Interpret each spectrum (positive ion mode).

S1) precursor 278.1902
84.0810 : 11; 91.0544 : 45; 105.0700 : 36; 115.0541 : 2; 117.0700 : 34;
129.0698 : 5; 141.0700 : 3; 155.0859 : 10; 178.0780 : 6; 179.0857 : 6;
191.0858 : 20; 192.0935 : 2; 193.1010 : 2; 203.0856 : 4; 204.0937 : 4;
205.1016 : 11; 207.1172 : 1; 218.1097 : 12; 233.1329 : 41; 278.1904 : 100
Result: Neutral formula C20H23N ([M+H]+); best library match Amitriptyline, SMILES CN(C)CCC=C1c2ccccc2CCc2ccccc21. RT = 9.0 min.
Peak formulas, by exact mass: 278.1904 C20H24N+ precursor; 233.1329 C18H17+ loss of C2H7N; 218.1097 C17H14+•; 207.1172 C16H15+ (*C=C1c2ccccc2CCc2ccccc21); 205.1016 C16H13+ (*C=C1c2ccccc2CCc2ccccc21); 193.1010 C15H13+ loss of C5H11N; 191.0858 C15H11+ loss of C5H13N; 179.0857 C14H11+ loss of C6H13N; 178.0780 C14H10+•; 155.0859 C12H11+ loss of C8H13N; 141.0700 C11H9+ loss of C9H15N; 129.0698 C10H9+ loss of C10H15N; 117.0700 C9H9+ loss of C11H15N; 115.0541 C9H7+ loss of C11H17N; 105.0700 C8H9+ loss of C12H15N; 91.0544 C7H7+ benzyl/tropylium; 84.0810 C5H10N+ loss of C15H14

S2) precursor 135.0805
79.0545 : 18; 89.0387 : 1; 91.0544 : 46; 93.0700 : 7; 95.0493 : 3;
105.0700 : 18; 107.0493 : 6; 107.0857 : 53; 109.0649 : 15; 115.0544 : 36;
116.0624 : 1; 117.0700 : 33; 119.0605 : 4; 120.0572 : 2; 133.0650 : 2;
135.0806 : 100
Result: The ion is C9H11O+. RT = 9.5 min.
Peak formulas, by exact mass: 135.0806 C9H11O+ precursor; 117.0700 C9H9+ loss of H2O; 109.0649 C7H9O+ loss of C2H2; 107.0857 C8H11+ loss of CO; 107.0493 C7H7O+ loss of C2H4; 105.0700 C8H9+ loss of CH2O; 95.0493 C6H7O+ loss of C3H4; 93.0700 C7H9+ loss of C2H2O; 91.0544 C7H7+ loss of C2H4O; 79.0545 C6H7+ loss of C3H4O

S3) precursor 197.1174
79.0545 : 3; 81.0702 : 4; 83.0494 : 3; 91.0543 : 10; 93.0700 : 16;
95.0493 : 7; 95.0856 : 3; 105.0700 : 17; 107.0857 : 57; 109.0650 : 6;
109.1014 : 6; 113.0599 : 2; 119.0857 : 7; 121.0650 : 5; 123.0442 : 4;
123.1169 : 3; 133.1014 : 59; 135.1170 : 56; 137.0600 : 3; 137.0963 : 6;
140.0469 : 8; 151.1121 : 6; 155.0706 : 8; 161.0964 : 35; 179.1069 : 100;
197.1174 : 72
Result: Loliolide, C11H16O3, [M+H]+, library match (level 2). SMILES C1C(O)CC2(C)OC(=O)C=C2C1(C)C. Belongs to Organoheterocyclic compounds > Benzofurans. RT = 9.1 min.
Peak formulas, by exact mass: 197.1174 C11H17O3+ precursor; 179.1069 C11H15O2+ loss of H2O; 161.0964 C11H13O+ loss of 2 H2O; 151.1121 C10H15O+ loss of CH2O2; 137.0963 C9H13O+ loss of C2H4O2; 137.0600 C8H9O2+ loss of C3H8O; 135.1170 C10H15+ loss of CH2O3; 133.1014 C10H13+ loss of CH2O2 + H2O; 123.1169 C9H15+ loss of C2H2O3; 123.0442 C7H7O2+ loss of C4H10O; 121.0650 C8H9O+ loss of C3H8O2; 119.0857 C9H11+ loss of C2H6O3; 113.0599 C6H9O2+ loss of C5H8O; 109.1014 C8H13+ loss of C3H4O3; 109.0650 C7H9O+ loss of C4H8O2; 107.0857 C8H11+ loss of C3H6O3; 105.0700 C8H9+ loss of C3H8O3; 95.0856 C7H11+ loss of C4H6O3; 95.0493 C6H7O+ loss of C5H10O2; 93.0700 C7H9+ loss of C4H8O3; 91.0543 C7H7+ loss of C4H10O3; 83.0494 C5H7O+ loss of C6H10O2; 81.0702 C6H9+ loss of C5H8O3; 79.0545 C6H7+ loss of C5H10O3

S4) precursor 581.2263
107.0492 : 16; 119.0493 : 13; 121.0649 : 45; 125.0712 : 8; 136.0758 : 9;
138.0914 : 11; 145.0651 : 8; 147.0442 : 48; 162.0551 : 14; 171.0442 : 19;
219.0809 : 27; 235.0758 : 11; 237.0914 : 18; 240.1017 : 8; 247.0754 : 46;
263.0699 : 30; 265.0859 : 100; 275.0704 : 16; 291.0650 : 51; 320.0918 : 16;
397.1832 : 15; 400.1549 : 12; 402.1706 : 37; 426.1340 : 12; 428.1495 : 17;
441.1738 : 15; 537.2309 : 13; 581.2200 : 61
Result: Unassigned. RT = 9.6 min

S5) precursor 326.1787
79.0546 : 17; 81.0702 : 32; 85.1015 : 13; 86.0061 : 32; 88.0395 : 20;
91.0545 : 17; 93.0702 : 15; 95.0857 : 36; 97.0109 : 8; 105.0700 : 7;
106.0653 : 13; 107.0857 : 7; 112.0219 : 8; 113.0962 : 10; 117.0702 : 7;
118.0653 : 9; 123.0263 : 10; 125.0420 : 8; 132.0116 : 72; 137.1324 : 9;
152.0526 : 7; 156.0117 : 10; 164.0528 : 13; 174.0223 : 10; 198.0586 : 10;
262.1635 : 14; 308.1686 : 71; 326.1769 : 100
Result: No confident match or formula. RT = 9.2 min

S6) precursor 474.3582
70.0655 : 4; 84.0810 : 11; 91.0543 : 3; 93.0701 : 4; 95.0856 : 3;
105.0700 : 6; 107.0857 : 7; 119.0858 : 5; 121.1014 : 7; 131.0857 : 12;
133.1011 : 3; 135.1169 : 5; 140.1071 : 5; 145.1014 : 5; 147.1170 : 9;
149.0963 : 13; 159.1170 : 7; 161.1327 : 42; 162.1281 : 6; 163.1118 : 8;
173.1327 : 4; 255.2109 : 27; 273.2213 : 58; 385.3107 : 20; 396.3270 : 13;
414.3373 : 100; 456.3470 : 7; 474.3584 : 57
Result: The ion is C29H48NO4+. Class: Steroids and steroid derivatives. RT = 9.4 min.
Peak formulas, by exact mass: 474.3584 C29H48NO4+ precursor; 456.3470 C29H46NO3+ loss of H2O; 414.3373 C27H44NO2+ loss of C2H4O2; 396.3270 C27H42NO+ loss of C2H6O3; 385.3107 C26H41O2+ loss of C3H7NO2; 273.2213 C19H29O+; 255.2109 C19H27+; 163.1118 C11H15O+; 162.1281 C11H16N+; 161.1327 C12H17+; 159.1170 C12H15+; 149.0963 C10H13O+; 147.1170 C11H15+; 145.1014 C11H13+; 140.1071 C8H14NO+; 135.1169 C10H15+; 131.0857 C10H11+; 121.1014 C9H13+; 119.0858 C9H11+; 107.0857 C8H11+; 105.0700 C8H9+; 93.0701 C7H9+; 84.0810 C5H10N+; 70.0655 C4H8N+

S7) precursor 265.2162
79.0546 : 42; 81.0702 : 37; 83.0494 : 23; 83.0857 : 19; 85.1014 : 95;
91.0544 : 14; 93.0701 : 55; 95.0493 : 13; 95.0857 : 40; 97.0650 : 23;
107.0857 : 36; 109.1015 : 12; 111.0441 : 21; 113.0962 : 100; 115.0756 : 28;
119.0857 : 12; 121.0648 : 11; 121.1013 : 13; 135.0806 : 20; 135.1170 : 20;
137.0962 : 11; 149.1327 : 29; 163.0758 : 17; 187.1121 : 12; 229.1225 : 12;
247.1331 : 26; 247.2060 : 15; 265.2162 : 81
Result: The ion is C17H29O2+. RT = 9.5 min.
Peak formulas, by exact mass: 265.2162 C17H29O2+ precursor; 247.2060 C17H27O+ loss of H2O; 149.1327 C11H17+ loss of C6H12O2; 137.0962 C9H13O+ loss of C8H16O; 135.1170 C10H15+ loss of C7H14O2; 135.0806 C9H11O+ loss of C8H18O; 121.1013 C9H13+ loss of C8H16O2; 121.0648 C8H9O+ loss of C9H20O; 119.0857 C9H11+ loss of C8H18O2; 115.0756 C6H11O2+ loss of C11H18; 113.0962 C7H13O+ loss of C10H16O; 111.0441 C6H7O2+ loss of C11H22; 109.1015 C8H13+ loss of C9H16O2; 107.0857 C8H11+ loss of C9H18O2; 97.0650 C6H9O+ loss of C11H20O; 95.0857 C7H11+ loss of C10H18O2; 95.0493 C6H7O+ loss of C11H22O; 93.0701 C7H9+ loss of C10H20O2; 91.0544 C7H7+ loss of C10H22O2; 85.1014 C6H13+ loss of C11H16O2; 83.0857 C6H11+ loss of C11H18O2; 83.0494 C5H7O+ loss of C12H22O; 81.0702 C6H9+ loss of C11H20O2; 79.0546 C6H7+ loss of C11H22O2

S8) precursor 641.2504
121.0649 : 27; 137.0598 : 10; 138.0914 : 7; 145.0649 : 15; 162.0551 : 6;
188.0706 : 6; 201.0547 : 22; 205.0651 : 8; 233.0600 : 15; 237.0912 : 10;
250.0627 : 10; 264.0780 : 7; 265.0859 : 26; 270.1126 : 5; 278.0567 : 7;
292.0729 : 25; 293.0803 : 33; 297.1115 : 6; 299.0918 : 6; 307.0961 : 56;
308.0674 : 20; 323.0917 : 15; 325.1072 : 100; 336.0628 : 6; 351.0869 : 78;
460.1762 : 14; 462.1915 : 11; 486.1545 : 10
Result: C36H37N2O9+; most likely C36H36N2O9 as [M+H]+. No structure assigned. Class: 2-arylbenzofuran flavonoids. RT = 9.5 min.
Peak formulas, by exact mass: 486.1545 C28H24NO7+ loss of C8H13NO2; 462.1915 C27H28NO6+ loss of C9H9NO3; 460.1762 C27H26NO6+ loss of C9H11NO3; 351.0869 C20H15O6+; 325.1072 C19H17O5+; 323.0917 C19H15O5+; 308.0674 C18H12O5+•; 307.0961 C19H15O4+; 299.0918 C17H15O5+; 297.1115 C18H17O4+; 293.0803 C18H13O4+; 292.0729 C18H12O4+•; 270.1126 C16H16NO3+; 265.0859 C17H13O3+; 250.0627 C16H10O3+•; 237.0912 C16H13O2+; 233.0600 C16H9O2+; 205.0651 C15H9O+; 201.0547 C12H9O3+; 188.0706 C11H10NO2+; 162.0551 C9H8NO2+; 145.0649 C10H9O+; 138.0914 C8H12NO+; 137.0598 C8H9O2+; 121.0649 C8H9O+
Chance of each structure for C36H36N2O9 [M+H]+: COc1cc(C2Oc3c(OC)cc(C=CC(=O)NCC(O)c4ccc(O)cc4)cc3C2C(=O)NCCc2ccc(O)cc2)ccc1O (in silico), p=6%; COc1cc(C2Oc3c(OC)cc(C=CC(=O)NCCc4ccc(O)cc4)cc3C2C(=O)NCC(O)c2ccc(O)cc2)ccc1O (in silico), p=6%; something else, p=88%

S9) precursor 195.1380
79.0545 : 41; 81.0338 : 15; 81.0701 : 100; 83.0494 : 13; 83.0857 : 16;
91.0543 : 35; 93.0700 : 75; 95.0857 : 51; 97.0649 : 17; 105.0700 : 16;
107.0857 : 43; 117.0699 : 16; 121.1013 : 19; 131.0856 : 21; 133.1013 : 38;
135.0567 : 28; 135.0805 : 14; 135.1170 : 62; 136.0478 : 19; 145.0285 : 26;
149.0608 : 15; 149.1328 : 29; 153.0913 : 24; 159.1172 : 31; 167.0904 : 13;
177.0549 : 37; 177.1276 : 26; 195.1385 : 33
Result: The ion is C12H19O2+. RT = 9.7 min.
Peak formulas, by exact mass: 195.1385 C12H19O2+ precursor; 177.1276 C12H17O+ loss of H2O; 159.1172 C12H15+ loss of 2 H2O; 153.0913 C9H13O2+ loss of C3H6; 149.1328 C11H17+ loss of CH2O2; 135.1170 C10H15+ loss of C2H4O2; 135.0805 C9H11O+ loss of C3H8O; 133.1013 C10H13+ loss of C2H6O2; 131.0856 C10H11+ loss of C2H8O2; 121.1013 C9H13+ loss of C3H6O2; 117.0699 C9H9+ loss of C3H10O2; 107.0857 C8H11+ loss of C4H8O2; 105.0700 C8H9+ loss of C4H10O2; 97.0649 C6H9O+ loss of C6H10O; 95.0857 C7H11+ loss of C5H8O2; 93.0700 C7H9+ loss of C5H10O2; 91.0543 C7H7+ loss of C5H12O2; 83.0857 C6H11+ loss of C6H8O2; 83.0494 C5H7O+ loss of C7H12O; 81.0701 C6H9+ loss of C6H10O2; 81.0338 C5H5O+ loss of C7H14O; 79.0545 C6H7+ loss of C6H12O2

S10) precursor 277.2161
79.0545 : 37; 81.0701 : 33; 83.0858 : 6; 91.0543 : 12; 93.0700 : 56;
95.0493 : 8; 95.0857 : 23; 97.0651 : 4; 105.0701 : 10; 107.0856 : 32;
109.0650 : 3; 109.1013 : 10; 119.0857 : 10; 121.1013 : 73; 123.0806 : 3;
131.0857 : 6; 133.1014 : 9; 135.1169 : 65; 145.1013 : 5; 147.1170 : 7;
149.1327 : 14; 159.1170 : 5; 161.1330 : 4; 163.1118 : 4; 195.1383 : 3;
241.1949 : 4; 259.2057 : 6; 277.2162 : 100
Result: The ion is C18H29O2+. RT = 9.4 min.
Peak formulas, by exact mass: 277.2162 C18H29O2+ precursor; 259.2057 C18H27O+ loss of H2O; 241.1949 C18H25+ loss of 2 H2O; 195.1383 C12H19O2+ loss of C6H10; 163.1118 C11H15O+ loss of C7H14O; 161.1330 C12H17+ loss of C6H12O2; 159.1170 C12H15+ loss of C6H14O2; 149.1327 C11H17+ loss of C7H12O2; 147.1170 C11H15+ loss of C7H14O2; 145.1013 C11H13+ loss of C7H16O2; 135.1169 C10H15+ loss of C8H14O2; 133.1014 C10H13+ loss of C8H16O2; 131.0857 C10H11+ loss of C8H18O2; 123.0806 C8H11O+ loss of C10H18O; 121.1013 C9H13+ loss of C9H16O2; 119.0857 C9H11+ loss of C9H18O2; 109.1013 C8H13+ loss of C10H16O2; 109.0650 C7H9O+ loss of C11H20O; 107.0856 C8H11+ loss of C10H18O2; 105.0701 C8H9+ loss of C10H20O2; 97.0651 C6H9O+ loss of C12H20O; 95.0857 C7H11+ loss of C11H18O2; 95.0493 C6H7O+ loss of C12H22O; 93.0700 C7H9+ loss of C11H20O2; 91.0543 C7H7+ loss of C11H22O2; 83.0858 C6H11+ loss of C12H18O2; 81.0701 C6H9+ loss of C12H20O2; 79.0545 C6H7+ loss of C12H22O2

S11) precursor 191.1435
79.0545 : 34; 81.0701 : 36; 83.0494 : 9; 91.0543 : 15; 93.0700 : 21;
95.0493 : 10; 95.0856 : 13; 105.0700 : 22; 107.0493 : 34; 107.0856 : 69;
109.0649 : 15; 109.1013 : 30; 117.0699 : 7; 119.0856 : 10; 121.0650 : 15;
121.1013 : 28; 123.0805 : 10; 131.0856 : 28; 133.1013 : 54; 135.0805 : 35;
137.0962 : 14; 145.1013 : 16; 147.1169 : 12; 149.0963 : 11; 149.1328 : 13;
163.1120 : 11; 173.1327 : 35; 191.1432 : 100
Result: The ion is C13H19O+. RT = 9.7 min.
Peak formulas, by exact mass: 191.1432 C13H19O+ precursor; 173.1327 C13H17+ loss of H2O; 163.1120 C11H15O+ loss of C2H4; 149.1328 C11H17+ loss of C2H2O; 149.0963 C10H13O+ loss of C3H6; 147.1169 C11H15+ loss of C2H4O; 145.1013 C11H13+ loss of C2H6O; 137.0962 C9H13O+ loss of C4H6; 135.0805 C9H11O+ loss of C4H8; 133.1013 C10H13+ loss of C3H6O; 131.0856 C10H11+ loss of C3H8O; 123.0805 C8H11O+ loss of C5H8; 121.1013 C9H13+ loss of C4H6O; 121.0650 C8H9O+ loss of C5H10; 119.0856 C9H11+ loss of C4H8O; 117.0699 C9H9+ loss of C4H10O; 109.1013 C8H13+ loss of C5H6O; 109.0649 C7H9O+ loss of C6H10; 107.0856 C8H11+ loss of C5H8O; 107.0493 C7H7O+ loss of C6H12; 105.0700 C8H9+ loss of C5H10O; 95.0856 C7H11+ loss of C6H8O; 95.0493 C6H7O+ loss of C7H12; 93.0700 C7H9+ loss of C6H10O; 91.0543 C7H7+ loss of C6H12O; 83.0494 C5H7O+ loss of C8H12; 81.0701 C6H9+ loss of C7H10O; 79.0545 C6H7+ loss of C7H12O

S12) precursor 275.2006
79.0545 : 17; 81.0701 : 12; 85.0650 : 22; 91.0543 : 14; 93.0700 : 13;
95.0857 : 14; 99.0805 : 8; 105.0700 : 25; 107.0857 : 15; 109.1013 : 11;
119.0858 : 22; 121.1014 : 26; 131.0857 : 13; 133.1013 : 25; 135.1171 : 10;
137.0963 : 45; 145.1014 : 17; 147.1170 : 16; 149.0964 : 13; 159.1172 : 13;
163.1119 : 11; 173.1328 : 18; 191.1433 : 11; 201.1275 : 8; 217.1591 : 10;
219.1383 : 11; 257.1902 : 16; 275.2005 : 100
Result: The ion is C18H27O2+. RT = 9.3 min.
Peak formulas, by exact mass: 275.2005 C18H27O2+ precursor; 257.1902 C18H25O+ loss of H2O; 219.1383 C14H19O2+ loss of C4H8; 217.1591 C15H21O+ loss of C3H6O; 201.1275 C14H17O+ loss of C4H10O; 191.1433 C13H19O+ loss of C5H8O; 173.1328 C13H17+ loss of C5H10O2; 163.1119 C11H15O+ loss of C7H12O; 159.1172 C12H15+ loss of C6H12O2; 149.0964 C10H13O+ loss of C8H14O; 147.1170 C11H15+ loss of C7H12O2; 145.1014 C11H13+ loss of C7H14O2; 137.0963 C9H13O+ loss of C9H14O; 135.1171 C10H15+ loss of C8H12O2; 133.1013 C10H13+ loss of C8H14O2; 131.0857 C10H11+ loss of C8H16O2; 121.1014 C9H13+ loss of C9H14O2; 119.0858 C9H11+ loss of C9H16O2; 109.1013 C8H13+ loss of C10H14O2; 107.0857 C8H11+ loss of C10H16O2; 105.0700 C8H9+ loss of C10H18O2; 99.0805 C6H11O+ loss of C12H16O; 95.0857 C7H11+ loss of C11H16O2; 93.0700 C7H9+ loss of C11H18O2; 91.0543 C7H7+ loss of C11H20O2; 85.0650 C5H9O+ loss of C13H18O; 81.0701 C6H9+ loss of C12H18O2; 79.0545 C6H7+ loss of C12H20O2

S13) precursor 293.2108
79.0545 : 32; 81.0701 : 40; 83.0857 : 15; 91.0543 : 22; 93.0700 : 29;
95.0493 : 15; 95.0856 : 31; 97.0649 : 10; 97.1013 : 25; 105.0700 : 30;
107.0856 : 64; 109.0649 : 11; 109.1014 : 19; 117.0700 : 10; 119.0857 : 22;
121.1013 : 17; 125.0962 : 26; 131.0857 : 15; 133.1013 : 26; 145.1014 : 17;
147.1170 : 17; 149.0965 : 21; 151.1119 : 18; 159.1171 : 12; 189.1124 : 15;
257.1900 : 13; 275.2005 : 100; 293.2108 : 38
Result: The ion is C18H29O3+. Class: Fatty Acyls. RT = 9.7 min.
Peak formulas, by exact mass: 293.2108 C18H29O3+ precursor; 275.2005 C18H27O2+ loss of H2O; 257.1900 C18H25O+ loss of 2 H2O; 159.1171 C12H15+ loss of C6H14O3; 151.1119 C10H15O+ loss of C8H14O2; 149.0965 C10H13O+ loss of C8H16O2; 147.1170 C11H15+ loss of C7H14O3; 145.1014 C11H13+ loss of C7H16O3; 133.1013 C10H13+ loss of C8H16O3; 131.0857 C10H11+ loss of C8H18O3; 125.0962 C8H13O+ loss of C10H16O2; 121.1013 C9H13+ loss of C9H16O3; 119.0857 C9H11+ loss of C9H18O3; 117.0700 C9H9+ loss of C9H20O3; 109.1014 C8H13+ loss of C10H16O3; 109.0649 C7H9O+ loss of C11H20O2; 107.0856 C8H11+ loss of C10H18O3; 105.0700 C8H9+ loss of C10H20O3; 97.1013 C7H13+ loss of C11H16O3; 97.0649 C6H9O+ loss of C12H20O2; 95.0856 C7H11+ loss of C11H18O3; 95.0493 C6H7O+ loss of C12H22O2; 93.0700 C7H9+; 91.0543 C7H7+; 83.0857 C6H11+; 81.0701 C6H9+; 79.0545 C6H7+

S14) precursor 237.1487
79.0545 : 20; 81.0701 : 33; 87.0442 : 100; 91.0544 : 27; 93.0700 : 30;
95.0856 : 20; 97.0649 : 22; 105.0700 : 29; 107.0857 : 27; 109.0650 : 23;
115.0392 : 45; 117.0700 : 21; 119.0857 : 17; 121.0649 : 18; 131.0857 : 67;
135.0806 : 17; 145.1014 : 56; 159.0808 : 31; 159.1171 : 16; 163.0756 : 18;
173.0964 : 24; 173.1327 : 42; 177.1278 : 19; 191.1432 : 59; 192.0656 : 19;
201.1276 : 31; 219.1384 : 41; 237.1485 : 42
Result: C14H21O3+; most likely C14H20O3 as [M+H]+. No structure assigned. RT = 9.1 min.
Peak formulas, by exact mass: 237.1485 C14H21O3+ precursor; 219.1384 C14H19O2+ loss of H2O; 201.1276 C14H17O+ loss of 2 H2O; 191.1432 C13H19O+ loss of CH2O2; 177.1278 C12H17O+ loss of C2H4O2; 173.1327 C13H17+ loss of CH2O2 + H2O; 173.0964 C12H13O+ loss of C2H8O2; 163.0756 C10H11O2+ loss of C4H10O; 159.1171 C12H15+ loss of C2H6O3; 159.0808 C11H11O+ loss of C3H10O2; 145.1014 C11H13+ loss of C3H8O3; 135.0806 C9H11O+ loss of C5H10O2; 131.0857 C10H11+ loss of C4H10O3; 121.0649 C8H9O+ loss of C6H12O2; 119.0857 C9H11+ loss of C5H10O3; 117.0700 C9H9+ loss of C5H12O3; 115.0392 C5H7O3+ loss of C9H14; 109.0650 C7H9O+ loss of C7H12O2; 107.0857 C8H11+ loss of C6H10O3; 105.0700 C8H9+ loss of C6H12O3; 97.0649 C6H9O+ loss of C8H12O2; 95.0856 C7H11+ loss of C7H10O3; 93.0700 C7H9+ loss of C7H12O3; 91.0544 C7H7+ loss of C7H14O3; 87.0442 C4H7O2+ loss of C10H14O; 81.0701 C6H9+ loss of C8H12O3; 79.0545 C6H7+ loss of C8H14O3

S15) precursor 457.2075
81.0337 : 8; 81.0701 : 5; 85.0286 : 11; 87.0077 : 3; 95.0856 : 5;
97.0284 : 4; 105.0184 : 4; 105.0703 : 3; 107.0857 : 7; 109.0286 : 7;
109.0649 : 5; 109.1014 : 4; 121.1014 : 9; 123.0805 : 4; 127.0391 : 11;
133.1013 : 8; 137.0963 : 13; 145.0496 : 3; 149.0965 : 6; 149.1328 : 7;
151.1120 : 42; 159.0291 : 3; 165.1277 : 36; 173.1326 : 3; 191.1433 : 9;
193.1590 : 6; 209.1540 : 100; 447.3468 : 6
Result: C22H33O10+; most likely C22H32O10 as [M+H]+. No structure assigned. Class: Fatty Acyls. RT = 9.6 min.
Peak formulas, by exact mass: 209.1540 C13H21O2+; 193.1590 C13H21O+; 191.1433 C13H19O+; 165.1277 C11H17O+; 151.1120 C10H15O+; 149.1328 C11H17+; 149.0965 C10H13O+; 137.0963 C9H13O+; 133.1013 C10H13+; 127.0391 C6H7O3+; 121.1014 C9H13+; 109.0649 C7H9O+; 109.0286 C6H5O2+; 107.0857 C8H11+; 95.0856 C7H11+; 85.0286 C4H5O2+; 81.0701 C6H9+; 81.0337 C5H5O+
Chance of each structure for C22H32O10 [M+H]+: CC1=CC(=O)CC(C)(C)C1C=CC(C)OC1OC(COC(=O)CC(=O)O)C(O)C(O)C1O (in silico), p=15%; something else, p=85%

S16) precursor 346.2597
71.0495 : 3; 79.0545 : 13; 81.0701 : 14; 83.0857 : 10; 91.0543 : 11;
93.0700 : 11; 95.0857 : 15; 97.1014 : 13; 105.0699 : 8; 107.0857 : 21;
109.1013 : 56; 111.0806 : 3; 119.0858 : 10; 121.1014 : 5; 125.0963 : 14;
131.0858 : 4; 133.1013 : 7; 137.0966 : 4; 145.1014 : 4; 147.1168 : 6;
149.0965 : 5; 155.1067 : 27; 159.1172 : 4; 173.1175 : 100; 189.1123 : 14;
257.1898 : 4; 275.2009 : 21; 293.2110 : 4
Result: C18H36NO5+; most likely C18H32O5 as [M+NH4]+. No structure assigned. Class: Fatty Acyls. RT = 9.7 min.
Peak formulas, by exact mass: 275.2009 C18H27O2+ loss of H9NO3; 257.1898 C18H25O+ loss of H11NO4; 189.1123 C9H17O4+ loss of C9H19NO; 173.1175 C9H17O3+ loss of C9H19NO2; 159.1172 C12H15+ loss of C6H21NO5; 155.1067 C9H15O2+ loss of C9H21NO3; 149.0965 C10H13O+ loss of C8H23NO4; 147.1168 C11H15+ loss of C7H21NO5; 137.0966 C9H13O+; 133.1013 C10H13+; 131.0858 C10H11+; 125.0963 C8H13O+; 121.1014 C9H13+; 119.0858 C9H11+; 109.1013 C8H13+; 107.0857 C8H11+; 105.0699 C8H9+; 97.1014 C7H13+; 95.0857 C7H11+; 93.0700 C7H9+; 91.0543 C7H7+; 83.0857 C6H11+; 81.0701 C6H9+; 79.0545 C6H7+

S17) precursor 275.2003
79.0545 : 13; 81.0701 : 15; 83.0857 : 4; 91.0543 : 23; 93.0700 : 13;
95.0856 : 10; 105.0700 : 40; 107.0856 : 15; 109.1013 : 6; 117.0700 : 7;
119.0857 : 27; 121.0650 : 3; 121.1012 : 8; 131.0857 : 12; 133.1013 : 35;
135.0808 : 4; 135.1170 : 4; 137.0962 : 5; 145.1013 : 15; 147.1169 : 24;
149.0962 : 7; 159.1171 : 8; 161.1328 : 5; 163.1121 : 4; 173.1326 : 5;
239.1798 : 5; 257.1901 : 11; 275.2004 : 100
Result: The ion is C18H27O2+. Class: Fatty Acyls. RT = 9.6 min.
Peak formulas, by exact mass: 275.2004 C18H27O2+ precursor; 257.1901 C18H25O+ loss of H2O; 239.1798 C18H23+ loss of 2 H2O; 173.1326 C13H17+ loss of C5H10O2; 163.1121 C11H15O+ loss of C7H12O; 161.1328 C12H17+ loss of C6H10O2; 159.1171 C12H15+ loss of C6H12O2; 149.0962 C10H13O+ loss of C8H14O; 147.1169 C11H15+ loss of C7H12O2; 145.1013 C11H13+ loss of C7H14O2; 137.0962 C9H13O+ loss of C9H14O; 135.1170 C10H15+ loss of C8H12O2; 135.0808 C9H11O+ loss of C9H16O; 133.1013 C10H13+ loss of C8H14O2; 131.0857 C10H11+ loss of C8H16O2; 121.1012 C9H13+ loss of C9H14O2; 121.0650 C8H9O+ loss of C10H18O; 119.0857 C9H11+ loss of C9H16O2; 117.0700 C9H9+ loss of C9H18O2; 109.1013 C8H13+ loss of C10H14O2; 107.0856 C8H11+ loss of C10H16O2; 105.0700 C8H9+ loss of C10H18O2; 95.0856 C7H11+ loss of C11H16O2; 93.0700 C7H9+ loss of C11H18O2; 91.0543 C7H7+ loss of C11H20O2; 83.0857 C6H11+ loss of C12H16O2; 81.0701 C6H9+ loss of C12H18O2; 79.0545 C6H7+ loss of C12H20O2

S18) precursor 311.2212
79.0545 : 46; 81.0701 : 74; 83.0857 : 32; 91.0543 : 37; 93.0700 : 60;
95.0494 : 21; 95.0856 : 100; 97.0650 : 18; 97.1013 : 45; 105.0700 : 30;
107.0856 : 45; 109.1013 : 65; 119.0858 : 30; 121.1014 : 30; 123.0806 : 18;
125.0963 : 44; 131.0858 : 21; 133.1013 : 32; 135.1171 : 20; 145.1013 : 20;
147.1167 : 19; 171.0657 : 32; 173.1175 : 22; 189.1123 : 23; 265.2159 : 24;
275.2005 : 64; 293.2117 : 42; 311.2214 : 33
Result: The ion is C18H31O4+. Class: Fatty Acyls. RT = 9.7 min.
Peak formulas, by exact mass: 311.2214 C18H31O4+ precursor; 293.2117 C18H29O3+ loss of H2O; 275.2005 C18H27O2+ loss of 2 H2O; 265.2159 C17H29O2+ loss of CH2O2; 189.1123 C9H17O4+ loss of C9H14; 173.1175 C9H17O3+ loss of C9H14O; 171.0657 C8H11O4+ loss of C10H20; 147.1167 C11H15+ loss of C7H16O4; 145.1013 C11H13+ loss of C7H18O4; 135.1171 C10H15+ loss of C8H16O4; 133.1013 C10H13+ loss of C8H18O4; 131.0858 C10H11+ loss of C8H20O4; 125.0963 C8H13O+ loss of C10H18O3; 123.0806 C8H11O+ loss of C10H20O3; 121.1014 C9H13+ loss of C9H18O4; 119.0858 C9H11+ loss of C9H20O4; 109.1013 C8H13+; 107.0856 C8H11+; 105.0700 C8H9+; 97.1013 C7H13+; 97.0650 C6H9O+; 95.0856 C7H11+; 95.0494 C6H7O+; 93.0700 C7H9+; 91.0543 C7H7+; 83.0857 C6H11+; 81.0701 C6H9+; 79.0545 C6H7+

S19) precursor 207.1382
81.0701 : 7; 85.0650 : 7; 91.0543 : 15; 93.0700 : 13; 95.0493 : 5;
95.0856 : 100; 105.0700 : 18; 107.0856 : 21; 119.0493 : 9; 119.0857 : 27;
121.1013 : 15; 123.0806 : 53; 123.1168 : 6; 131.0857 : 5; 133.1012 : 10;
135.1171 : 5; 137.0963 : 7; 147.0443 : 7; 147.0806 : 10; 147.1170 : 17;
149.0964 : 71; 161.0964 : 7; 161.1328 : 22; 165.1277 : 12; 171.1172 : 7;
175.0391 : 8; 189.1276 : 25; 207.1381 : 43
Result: The ion is C13H19O2+. RT = 9.0 min.
Peak formulas, by exact mass: 207.1381 C13H19O2+ precursor; 189.1276 C13H17O+ loss of H2O; 171.1172 C13H15+ loss of 2 H2O; 165.1277 C11H17O+ loss of C2H2O; 161.1328 C12H17+ loss of CH2O2; 161.0964 C11H13O+ loss of C2H6O; 149.0964 C10H13O+ loss of C3H6O; 147.1170 C11H15+ loss of C2H4O2; 147.0806 C10H11O+ loss of C3H8O; 137.0963 C9H13O+ loss of C4H6O; 135.1171 C10H15+ loss of C3H4O2; 133.1012 C10H13+ loss of C3H6O2; 131.0857 C10H11+ loss of C3H8O2; 123.1168 C9H15+ loss of C4H4O2; 123.0806 C8H11O+ loss of C5H8O; 121.1013 C9H13+ loss of C4H6O2; 119.0857 C9H11+ loss of C4H8O2; 119.0493 C8H7O+ loss of C5H12O; 107.0856 C8H11+ loss of C5H8O2; 105.0700 C8H9+ loss of C5H10O2; 95.0856 C7H11+ loss of C6H8O2; 95.0493 C6H7O+ loss of C7H12O; 93.0700 C7H9+ loss of C6H10O2; 91.0543 C7H7+ loss of C6H12O2; 85.0650 C5H9O+ loss of C8H10O; 81.0701 C6H9+ loss of C7H10O2
Chance of each structure for C13H18O2 [M+H]+: 4-Oxo-b-ionone, CC(=O)C=CC1=C(C)C(=O)CCC1(C)C, p=8%; 3,5,5-trimethyl-4-[(E)-3-oxobut-1-enyl]cyclohex-2-en-1-one, CC(=O)C=CC1C(C)=CC(=O)CC1(C)C, p=5%; something else, p=87%

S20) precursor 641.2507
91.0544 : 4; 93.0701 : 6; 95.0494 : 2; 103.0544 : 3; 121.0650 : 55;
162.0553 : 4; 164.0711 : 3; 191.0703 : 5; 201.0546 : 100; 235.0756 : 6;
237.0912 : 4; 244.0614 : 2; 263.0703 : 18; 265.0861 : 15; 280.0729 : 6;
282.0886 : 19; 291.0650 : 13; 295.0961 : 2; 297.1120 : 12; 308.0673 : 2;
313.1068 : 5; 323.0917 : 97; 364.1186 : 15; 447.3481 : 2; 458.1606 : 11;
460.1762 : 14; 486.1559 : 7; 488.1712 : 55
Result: C36H37N2O9+; most likely C36H36N2O9 as [M+H]+. No structure assigned. RT = 9.1 min.
Peak formulas, by exact mass: 488.1712 C28H26NO7+ loss of C8H11NO2; 486.1559 C28H24NO7+ loss of C8H13NO2; 460.1762 C27H26NO6+ loss of C9H11NO3; 458.1606 C27H24NO6+ loss of C9H13NO3; 364.1186 C21H18NO5+; 323.0917 C19H15O5+; 313.1068 C18H17O5+; 297.1120 C18H17O4+; 291.0650 C18H11O4+; 282.0886 C17H14O4+•; 265.0861 C17H13O3+; 263.0703 C17H11O3+; 237.0912 C16H13O2+; 235.0756 C16H11O2+; 201.0546 C12H9O3+; 191.0703 C11H11O3+; 162.0553 C9H8NO2+; 121.0650 C8H9O+; 93.0701 C7H9+

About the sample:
Organism or sample type: Solanum lycopersicum
MS platform: Q Exactive
Run details: extract: methanol-water (1:1); method: Scherzo column, positive ESI, Q Exactive; material: Skin
Data set: Tomato Endophyte Positive Mode
Tags: Tomato, Endophyte
